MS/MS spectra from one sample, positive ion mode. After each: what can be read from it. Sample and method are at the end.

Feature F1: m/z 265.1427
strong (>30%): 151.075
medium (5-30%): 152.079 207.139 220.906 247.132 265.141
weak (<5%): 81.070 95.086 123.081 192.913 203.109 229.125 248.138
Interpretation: C15H20O4, seen as [M+H]+. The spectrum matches Gamma-CEHC, Cc1c(O)cc2c(c1C)OC(C)(CCC(=O)O)CC2 (MSI level 2). (Organoheterocyclic compounds > Benzopyrans). Eluted at 3.6 min.
Peak formulas, by exact mass: 95.086 = C7H11+ (loss of C8H10O4); 123.081 = C8H11O+ (loss of C7H10O3); 151.075 = C9H11O2+ (loss of C6H10O2); 247.132 = C15H19O3+ (loss of H2O); 265.141 = precursor

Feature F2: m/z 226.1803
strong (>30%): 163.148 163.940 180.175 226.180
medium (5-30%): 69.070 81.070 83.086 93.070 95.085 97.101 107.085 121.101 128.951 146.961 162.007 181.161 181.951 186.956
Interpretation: Composition C13H24NO2+; not identified further. Estimated probability 0.98. Eluted at 3.6 min.
Peak formulas, by exact mass: 69.070 = C5H9+ (loss of C8H15NO2); 81.070 = C6H9+ (loss of C7H15NO2); 83.086 = C6H11+ (loss of C7H13NO2); 93.070 = C7H9+ (loss of C6H15NO2); 95.085 = C7H11+ (loss of C6H13NO2); 97.101 = C7H13+ (loss of C6H11NO2); 107.085 = C8H11+ (loss of C5H13NO2); 121.101 = C9H13+ (loss of C4H11NO2); 163.148 = C12H19+ (loss of CH5NO2); 180.175 = C12H22N+ (loss of CH2O2); 226.180 = precursor

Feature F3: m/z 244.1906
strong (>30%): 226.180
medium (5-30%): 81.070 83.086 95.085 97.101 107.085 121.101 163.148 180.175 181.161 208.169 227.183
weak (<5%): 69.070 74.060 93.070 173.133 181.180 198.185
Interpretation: Likely formula C13H25NO3 ([M+H]+, ion C13H26NO3+). Class: Fatty Acyls. Estimated probability 0.98. Eluted at 3.6 min.
Ranked candidates for C13H25NO3 [M+H]+: 13-amino-13-oxotridecanoic acid, NC(=O)CCCCCCCCCCCC(=O)O (in silico): 0.21; something else: 0.79
Peak formulas, by exact mass: 81.070 = C6H9+ (loss of C7H17NO3); 83.086 = C6H11+ (loss of C7H15NO3); 95.085 = C7H11+ (loss of C6H15NO3); 97.101 = C7H13+ (loss of C6H13NO3); 107.085 = C8H11+ (loss of C5H15NO3); 121.101 = C9H13+ (loss of C4H13NO3); 163.148 = C12H19+ (loss of CH7NO3); 173.133 = C13H17+ (loss of H9NO3); 180.175 = C12H22N+ (loss of CH2O2 + H2O); 198.185 = C12H24NO+ (loss of CH2O2); 208.169 = C13H22NO+ (loss of 2 H2O); 226.180 = C13H24NO2+ (loss of H2O)

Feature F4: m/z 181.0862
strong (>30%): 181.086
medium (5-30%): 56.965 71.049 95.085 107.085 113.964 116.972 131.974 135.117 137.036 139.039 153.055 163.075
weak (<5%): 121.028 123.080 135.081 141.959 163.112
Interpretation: Composition C10H13O3+; not identified further. Estimated probability 1.00. Eluted at 3.7 min.
Ranked candidates for C10H12O3 [M+H]+: 1-(2,4-Dihydroxyphenyl)-1-butanone, CCCC(=O)c1ccc(O)cc1O: 0.17; 4-hydroxy-6-pent-4-enylpyran-2-one, C=CCCCc1cc(O)cc(=O)o1: 0.04; something else: 0.79
Peak formulas, by exact mass: 71.049 = C4H7O+ (loss of C6H6O2); 95.085 = C7H11+ (loss of C3H2O3); 107.085 = C8H11+ (loss of C2H2O3); 121.028 = C7H5O2+ (loss of C3H8O); 123.080 = C8H11O+ (loss of C2H2O2); 135.081 = C9H11O+ (loss of CH2O2); 139.039 = C7H7O3+ (loss of C3H6); 153.055 = C8H9O3+ (loss of C2H4); 163.075 = C10H11O2+ (loss of H2O); 181.086 = precursor

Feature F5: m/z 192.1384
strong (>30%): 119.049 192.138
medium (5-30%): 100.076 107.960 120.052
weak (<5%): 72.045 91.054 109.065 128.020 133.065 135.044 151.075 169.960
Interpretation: Composition C12H18NO+; not identified further. Class: Benzene and substituted derivatives. Estimated probability 1.00. Eluted at 3.8 min.
Peak formulas, by exact mass: 100.076 = C5H10NO+ (loss of C7H8); 119.049 = C8H7O+ (loss of C4H11N); 192.138 = precursor

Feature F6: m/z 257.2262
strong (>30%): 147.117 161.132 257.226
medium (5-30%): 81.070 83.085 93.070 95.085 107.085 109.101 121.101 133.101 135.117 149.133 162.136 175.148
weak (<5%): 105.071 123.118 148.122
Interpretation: Composition C19H29+; not identified further. Class: Steroids and steroid derivatives. Estimated probability 1.00. Eluted at 3.8 min.
Ranked candidates: Androstane-3,17-diol, CC12CCC3C(CCC4CC(O)CCC43C)C1CCC2O as [M+H-2H2O]+: 0.15; CC12CCCC1C1CC=C3CC(O)CCC3(C)C1CC2 as [M+H-H2O]+: 0.09; CC12CCCC=C1CCC1C2CCC2(C)C(O)CCC12 as [M+H-H2O]+: 0.09; something else: 0.67
Peak formulas, by exact mass: 81.070 = C6H9+ (loss of C13H20); 83.085 = C6H11+ (loss of C13H18); 93.070 = C7H9+ (loss of C12H20); 95.085 = C7H11+ (loss of C12H18); 105.071 = C8H9+ (loss of C11H20); 107.085 = C8H11+ (loss of C11H18); 109.101 = C8H13+ (loss of C11H16); 121.101 = C9H13+ (loss of C10H16); 133.101 = C10H13+ (loss of C9H16); 135.117 = C10H15+ (loss of C9H14); 147.117 = C11H15+ (loss of C8H14); 149.133 = C11H17+ (loss of C8H12); 161.132 = C12H17+ (loss of C7H12); 175.148 = C13H19+ (loss of C6H10); 257.226 = precursor

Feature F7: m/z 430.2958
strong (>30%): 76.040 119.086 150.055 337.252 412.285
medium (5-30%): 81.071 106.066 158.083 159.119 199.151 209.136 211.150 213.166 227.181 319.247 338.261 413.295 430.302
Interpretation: Composition C26H40NO4+; not identified further. Class: Steroids and steroid derivatives. Estimated probability 1.00. Eluted at 3.8 min.
Peak formulas, by exact mass: 76.040 = C2H6NO2+; 81.071 = C6H9+; 106.066 = C7H8N+; 119.086 = C9H11+; 150.055 = C8H8NO2+; 337.252 = C24H33O+ (loss of C2H7NO3); 412.285 = C26H38NO3+ (loss of H2O); 413.295 = C26H39NO3+•

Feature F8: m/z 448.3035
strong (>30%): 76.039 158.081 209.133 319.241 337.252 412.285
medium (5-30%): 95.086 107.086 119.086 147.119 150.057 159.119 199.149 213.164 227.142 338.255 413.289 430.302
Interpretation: Neutral formula C26H43NO6 ([M+H-H2O]+); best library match glycocholic acid, SMILES CC(CCC(=O)NCC(=O)O)C1CCC2C3C(O)CC4CC(O)CCC4(C)C3CC(O)C12C. Class: Steroids and steroid derivatives. Eluted at 3.8 min.
Peak formulas, by exact mass: 76.039 = C2H6NO2+; 95.086 = C7H11+; 107.086 = C8H11+; 119.086 = C9H11+; 158.081 = C7H12NO3+ (*C(C)CCC(=O)NCC(=O)O); 199.149 = C15H19+; 209.133 = C16H17+; 213.164 = C16H21+; 227.142 = C16H19O+; 319.241 = C24H31+ (loss of C2H11NO5); 337.252 = C24H33O+ (loss of C2H9NO4); 412.285 = C26H38NO3+ (loss of 2 H2O)

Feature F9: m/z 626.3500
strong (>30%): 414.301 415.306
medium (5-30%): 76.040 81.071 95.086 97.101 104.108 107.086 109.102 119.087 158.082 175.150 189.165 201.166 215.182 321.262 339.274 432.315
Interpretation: Likely formula C32H51NO11 ([M+H]+, ion C32H52NO11+). Class: Steroids and steroid derivatives. Estimated probability 0.93. Eluted at 3.9 min.
Ranked candidates for C32H51NO11 [M+H]+: Glycochenodeoxycholic acid 3-glucuronide, CC(CCC(=O)NCC(=O)O)C1CCC2C3C(O)CC4CC(OC5OC(C(=O)O)C(O)C(O)C5O)CCC4(C)C3CCC12C: 0.18; CC(CCC(=O)NCC(=O)O)C1CCC2C3CCC4CC(OC5OC(C(=O)O)C(O)C(O)C5O)CCC4(C)C3CC(O)C12C (in silico): 0.04; something else: 0.78
Peak formulas, by exact mass: 76.040 = C2H6NO2+; 81.071 = C6H9+; 95.086 = C7H11+; 97.101 = C7H13+; 107.086 = C8H11+; 109.102 = C8H13+; 158.082 = C7H12NO3+; 321.262 = C17H37O5+; 414.301 = C26H40NO3+

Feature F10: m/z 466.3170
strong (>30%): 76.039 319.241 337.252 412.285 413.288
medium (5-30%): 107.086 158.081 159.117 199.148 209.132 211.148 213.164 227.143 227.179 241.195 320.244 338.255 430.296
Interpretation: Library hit: glycocholic acid; C26H43NO6; [M+H]+; CC(CCC(=O)NCC(=O)O)C1CCC2C3C(O)CC4CC(O)CCC4(C)C3CC(O)C12C. Class: Steroids and steroid derivatives. Eluted at 3.9 min.
Peak formulas, by exact mass: 76.039 = C2H6NO2+; 107.086 = C8H11+; 158.081 = C7H12NO3+ (*C(C)CCC(=O)NCC(=O)O); 159.117 = C12H15+; 199.148 = C15H19+; 209.132 = C16H17+; 211.148 = C16H19+; 213.164 = C16H21+; 227.143 = C16H19O+; 227.179 = C17H23+; 241.195 = C18H25+; 319.241 = C24H31+ (loss of C2H13NO6); 337.252 = C24H33O+ (loss of C2H11NO5); 412.285 = C26H38NO3+ (loss of 3 H2O); 430.296 = C26H40NO4+ (loss of 2 H2O)

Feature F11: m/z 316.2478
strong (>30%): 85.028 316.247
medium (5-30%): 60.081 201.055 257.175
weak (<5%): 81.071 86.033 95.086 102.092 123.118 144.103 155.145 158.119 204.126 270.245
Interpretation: [M+H]+ of CAR 10:0, C17H33NO4; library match, given at the level the spectrum supports. Class: acylcarnitine. Eluted at 3.9 min.
Peak formulas, by exact mass: 60.081 = C3H10N+; 81.071 = C6H9+; 85.028 = C4H5O2+; 95.086 = C7H11+; 257.175 = C14H25O4+ (loss of C3H9N); 316.247 = precursor

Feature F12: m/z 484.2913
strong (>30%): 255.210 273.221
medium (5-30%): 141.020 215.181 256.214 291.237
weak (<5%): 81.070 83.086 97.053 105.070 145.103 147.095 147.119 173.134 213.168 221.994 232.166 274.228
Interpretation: Composition C25H42NO8+; not identified further. Class: Steroids and steroid derivatives. Estimated probability 1.00. Eluted at 3.9 min.
Peak formulas, by exact mass: 81.070 = C6H9+; 255.210 = C19H27+; 273.221 = C19H29O+

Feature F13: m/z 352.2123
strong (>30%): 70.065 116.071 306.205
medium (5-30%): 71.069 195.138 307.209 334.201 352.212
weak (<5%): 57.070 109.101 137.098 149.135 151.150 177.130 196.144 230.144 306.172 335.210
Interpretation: Likely formula C19H29NO5 ([M+H]+, ion C19H30NO5+). Class: Carboxylic acids and derivatives. Estimated probability 0.97. Eluted at 3.9 min.
Peak formulas, by exact mass: 70.065 = C4H8N+; 109.101 = C8H13+; 116.071 = C5H10NO2+; 195.138 = C12H19O2+ (loss of C7H11NO3); 306.205 = C18H28NO3+ (loss of CH2O2); 334.201 = C19H28NO4+ (loss of H2O); 352.212 = precursor

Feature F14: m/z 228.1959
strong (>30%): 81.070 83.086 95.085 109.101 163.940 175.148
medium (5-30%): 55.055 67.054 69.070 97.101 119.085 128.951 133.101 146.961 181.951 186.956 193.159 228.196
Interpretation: Composition C13H26NO2+; not identified further. Class: Fatty Acyls. Estimated probability 1.00. Eluted at 4.0 min.
Peak formulas, by exact mass: 55.055 = C4H7+ (loss of C9H19NO2); 67.054 = C5H7+ (loss of C8H19NO2); 69.070 = C5H9+ (loss of C8H17NO2); 81.070 = C6H9+ (loss of C7H17NO2); 83.086 = C6H11+ (loss of C7H15NO2); 95.085 = C7H11+ (loss of C6H15NO2); 97.101 = C7H13+ (loss of C6H13NO2); 109.101 = C8H13+ (loss of C5H13NO2); 119.085 = C9H11+ (loss of C4H15NO2); 133.101 = C10H13+ (loss of C3H13NO2); 175.148 = C13H19+ (loss of 2 H2O + NH3); 193.159 = C13H21O+ (loss of H2O + NH3); 228.196 = precursor

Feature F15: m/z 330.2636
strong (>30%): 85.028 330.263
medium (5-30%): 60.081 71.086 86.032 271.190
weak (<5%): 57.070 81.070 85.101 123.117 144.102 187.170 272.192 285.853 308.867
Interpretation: Level 3: CAR 11:0 | C18H35NO4 | [M+H]+. Eluted at 4.0 min.
Peak formulas, by exact mass: 57.070 = C4H9+; 60.081 = C3H10N+; 71.086 = C5H11+; 85.028 = C4H5O2+; 85.101 = C6H13+; 271.190 = C15H27O4+ (loss of C3H9N); 330.263 = precursor

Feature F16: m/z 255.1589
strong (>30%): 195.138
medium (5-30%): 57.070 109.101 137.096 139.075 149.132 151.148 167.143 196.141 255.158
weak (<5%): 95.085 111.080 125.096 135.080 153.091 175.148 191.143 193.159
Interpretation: Likely formula C14H22O4 ([M+H]+, ion C14H23O4+). Estimated probability 0.91. Eluted at 4.0 min.
Peak formulas, by exact mass: 57.070 = C4H9+ (loss of C10H14O4); 95.085 = C7H11+ (loss of C7H12O4); 109.101 = C8H13+ (loss of C6H10O4); 125.096 = C8H13O+ (loss of C6H10O3); 137.096 = C9H13O+ (loss of C5H10O3); 139.075 = C8H11O2+ (loss of C6H12O2); 149.132 = C11H17+ (loss of C3H6O4); 151.148 = C11H19+ (loss of C3H4O4); 167.143 = C11H19O+ (loss of C3H4O3); 191.143 = C13H19O+ (loss of CH2O2 + H2O); 195.138 = C12H19O2+ (loss of C2H4O2); 255.158 = precursor

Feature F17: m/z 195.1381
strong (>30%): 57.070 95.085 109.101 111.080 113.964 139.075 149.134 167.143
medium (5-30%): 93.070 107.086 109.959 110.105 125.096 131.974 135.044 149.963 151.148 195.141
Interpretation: Composition C12H19O2+; not identified further. Estimated probability 1.00. Eluted at 4.0 min.
Peak formulas, by exact mass: 57.070 = C4H9+ (loss of C8H10O2); 93.070 = C7H9+ (loss of C5H10O2); 95.085 = C7H11+ (loss of C5H8O2); 107.086 = C8H11+ (loss of C4H8O2); 109.101 = C8H13+ (loss of C4H6O2); 111.080 = C7H11O+ (loss of C5H8O); 125.096 = C8H13O+ (loss of C4H6O); 139.075 = C8H11O2+ (loss of C4H8); 151.148 = C11H19+ (loss of CO2); 167.143 = C11H19O+ (loss of CO)

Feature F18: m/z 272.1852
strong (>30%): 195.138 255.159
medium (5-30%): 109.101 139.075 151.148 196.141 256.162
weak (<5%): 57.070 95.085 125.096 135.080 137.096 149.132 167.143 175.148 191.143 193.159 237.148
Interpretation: Composition C14H26NO4+; not identified further. Estimated probability 1.00. Eluted at 4.1 min.
Peak formulas, by exact mass: 109.101 = C8H13+ (loss of C6H13NO4); 139.075 = C8H11O2+ (loss of C6H15NO2); 149.132 = C11H17+ (loss of C3H9NO4); 151.148 = C11H19+ (loss of C3H7NO4); 195.138 = C12H19O2+ (loss of C2H7NO2); 255.159 = C14H23O4+ (loss of NH3)

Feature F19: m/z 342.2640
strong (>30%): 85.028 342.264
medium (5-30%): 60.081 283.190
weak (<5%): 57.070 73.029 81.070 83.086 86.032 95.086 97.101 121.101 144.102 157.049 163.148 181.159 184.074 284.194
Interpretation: Level 3: CAR 12:1 | C19H35NO4 | [M+H]+. Eluted at 4.1 min.
Peak formulas, by exact mass: 60.081 = C3H10N+; 81.070 = C6H9+; 85.028 = C4H5O2+; 181.159 = C12H21O+ (loss of C7H15NO3); 283.190 = C16H27O4+ (loss of C3H9N); 342.264 = precursor

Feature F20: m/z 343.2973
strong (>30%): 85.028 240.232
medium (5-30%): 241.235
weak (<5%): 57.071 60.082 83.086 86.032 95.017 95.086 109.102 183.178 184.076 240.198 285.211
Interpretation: Lauramidopropyl betaine, CCCCCCCCCCCC(=O)NCCC[N+](C)(C)CC(=O)[O-] or a close isomer (C19H39N2O3, [M]+). Class: Carboxylic acids and derivatives. Estimated probability 0.98. Eluted at 4.2 min.
Ranked candidates for C19H38N2O3 [M]+: Lauramidopropyl betaine, CCCCCCCCCCCC(=O)NCCC[N+](C)(C)CC(=O)[O-]: 0.98; something else: 0.02
Peak formulas, by exact mass: 85.028 = C4H5O2+; 240.232 = C15H30NO+ (loss of C4H9NO2)

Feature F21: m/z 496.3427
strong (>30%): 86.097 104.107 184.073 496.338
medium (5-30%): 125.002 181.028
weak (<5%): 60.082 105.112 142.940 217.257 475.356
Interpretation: [M+H]+ of LPC 16:0, C24H50NO7P; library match, given at the level the spectrum supports. Belongs to lysophosphatidylcholine. Eluted at 4.2 min.
Peak formulas, by exact mass: 60.082 = C3H10N+; 86.097 = C5H12N+; 104.107 = C5H14NO+; 184.073 = C5H15NO4P+; 496.338 = precursor

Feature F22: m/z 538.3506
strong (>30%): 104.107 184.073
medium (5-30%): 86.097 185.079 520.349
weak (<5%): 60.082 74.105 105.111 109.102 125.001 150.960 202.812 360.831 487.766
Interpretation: Lipid LPC 18:1;O (C26H52NO8P, [M+H]+); chains and positions are not fixed. Estimated probability 0.90. Eluted at 4.3 min.
Peak formulas, by exact mass: 86.097 = C5H12N+; 104.107 = C5H14NO+; 184.073 = C5H15NO4P+

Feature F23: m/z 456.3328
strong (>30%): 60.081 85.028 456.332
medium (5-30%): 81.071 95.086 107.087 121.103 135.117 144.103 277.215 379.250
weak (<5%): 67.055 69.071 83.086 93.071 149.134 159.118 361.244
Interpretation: acylcarnitine; CAR 18:2;O2; C25H45NO6; [M+H]+. Eluted at 4.3 min.
Peak formulas, by exact mass: 60.081 = C3H10N+; 67.055 = C5H7+; 81.071 = C6H9+; 85.028 = C4H5O2+; 93.071 = C7H9+; 95.086 = C7H11+; 135.117 = C10H15+; 277.215 = C18H29O2+ (loss of C7H17NO4); 379.250 = C22H35O5+ (loss of C3H11NO); 456.332 = precursor

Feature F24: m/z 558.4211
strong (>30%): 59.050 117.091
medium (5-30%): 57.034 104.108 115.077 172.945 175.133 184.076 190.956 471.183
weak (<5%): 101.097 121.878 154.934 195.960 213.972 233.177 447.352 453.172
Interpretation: C27H56O10, seen as [M+NH4]+; assigned to PPG (9), CC(O)COC(C)COC(C)COC(C)COC(C)COC(C)COC(C)COC(C)COC(C)CO. Class: Organooxygen compounds. Estimated probability 0.94. Eluted at 4.3 min.
Ranked candidates for C27H56O10 [M+NH4]+: PPG (9), CC(O)COC(C)COC(C)COC(C)COC(C)COC(C)COC(C)COC(C)COC(C)CO: 0.94; something else: 0.06
Peak formulas, by exact mass: 57.034 = C3H5O+; 59.050 = C3H7O+; 117.091 = C6H13O2+; 175.133 = C9H19O3+; 184.076 = C12H10NO+

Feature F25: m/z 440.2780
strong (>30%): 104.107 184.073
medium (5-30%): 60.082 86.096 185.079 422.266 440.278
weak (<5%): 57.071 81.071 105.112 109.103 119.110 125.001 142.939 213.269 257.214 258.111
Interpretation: [M+H]+ of LPC 12:0, C20H42NO7P (rule-based lipid annotation). The spectrum gives chain length, not branching or attachment site. Eluted at 4.3 min.
Peak formulas, by exact mass: 60.082 = C3H10N+; 86.096 = C5H12N+; 104.107 = C5H14NO+; 184.073 = C5H15NO4P+; 422.266 = C20H41NO6P+ (loss of H2O); 440.278 = precursor

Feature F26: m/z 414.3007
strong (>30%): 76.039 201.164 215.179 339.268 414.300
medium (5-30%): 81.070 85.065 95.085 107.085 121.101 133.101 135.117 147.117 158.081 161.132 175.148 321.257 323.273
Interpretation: Composition C26H40NO3+; not identified further. Class: Steroids and steroid derivatives. May be an in-source fragment. Estimated probability 1.00. Eluted at 4.4 min.
Peak formulas, by exact mass: 76.039 = C2H6NO2+; 81.070 = C6H9+; 85.065 = C5H9O+; 95.085 = C7H11+; 107.085 = C8H11+; 121.101 = C9H13+; 133.101 = C10H13+; 135.117 = C10H15+; 147.117 = C11H15+; 158.081 = C7H12NO3+; 161.132 = C12H17+; 175.148 = C13H19+; 201.164 = C15H21+; 215.179 = C16H23+ (loss of C10H17NO3); 321.257 = C24H33+ (loss of C2H7NO3); 323.273 = C24H35+ (loss of C2H5NO3); 339.268 = C24H35O+ (loss of C2H5NO2); 414.300 = precursor

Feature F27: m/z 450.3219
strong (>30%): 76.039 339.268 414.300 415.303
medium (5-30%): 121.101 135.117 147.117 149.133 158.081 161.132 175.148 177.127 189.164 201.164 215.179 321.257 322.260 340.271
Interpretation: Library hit: Glycoursodeoxycholic acid; C26H43NO5; [M+H]+; CC(CCC(=O)NCC(=O)O)C1CCC2C3C(O)CC4CC(O)CCC4(C)C3CCC12C. (Lipids and lipid-like molecules / Steroids and steroid derivatives). Eluted at 4.4 min.
Peak formulas, by exact mass: 76.039 = C2H6NO2+; 121.101 = C9H13+; 135.117 = C10H15+; 147.117 = C11H15+; 149.133 = C11H17+; 158.081 = C7H12NO3+ (*C(C)CCC(=O)NCC(=O)O); 161.132 = C12H17+; 175.148 = C13H19+; 177.127 = C12H17O+; 189.164 = C14H21+; 201.164 = C15H21+; 215.179 = C16H23+; 321.257 = C24H33+ (loss of C2H11NO5); 339.268 = C24H35O+ (loss of C2H9NO4); 414.300 = C26H40NO3+ (loss of 2 H2O)

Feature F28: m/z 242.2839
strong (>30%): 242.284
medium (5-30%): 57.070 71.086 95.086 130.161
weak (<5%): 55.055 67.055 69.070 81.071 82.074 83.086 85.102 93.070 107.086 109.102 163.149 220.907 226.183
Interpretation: Composition C16H36N+; not identified further. Class: Organonitrogen compounds. Estimated probability 1.00. Eluted at 4.4 min.
Peak formulas, by exact mass: 55.055 = C4H7+ (loss of C12H29N); 57.070 = C4H9+ (loss of C12H27N); 69.070 = C5H9+ (loss of C11H27N); 71.086 = C5H11+ (loss of C11H25N); 83.086 = C6H11+ (loss of C10H25N); 85.102 = C6H13+ (loss of C10H23N); 242.284 = precursor

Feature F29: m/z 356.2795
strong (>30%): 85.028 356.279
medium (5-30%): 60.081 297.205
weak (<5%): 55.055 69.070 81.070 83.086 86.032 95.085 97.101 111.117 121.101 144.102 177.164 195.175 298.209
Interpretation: Lipid: CAR 13:1 (C20H37NO4, [M+H]+). Eluted at 4.4 min.
Peak formulas, by exact mass: 60.081 = C3H10N+; 85.028 = C4H5O2+; 97.101 = C7H13+; 297.205 = C17H29O4+ (loss of C3H9N); 356.279 = precursor

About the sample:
Source: Homo sapiens
MS platform: Q Exactive
Preparation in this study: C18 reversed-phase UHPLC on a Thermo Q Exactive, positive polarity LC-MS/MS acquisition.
Material: blood plasma
Method: C18 RP-UHPLC, positive mode, Q Exactive
Title: ONR HumanStudy
Keywords: Sleep
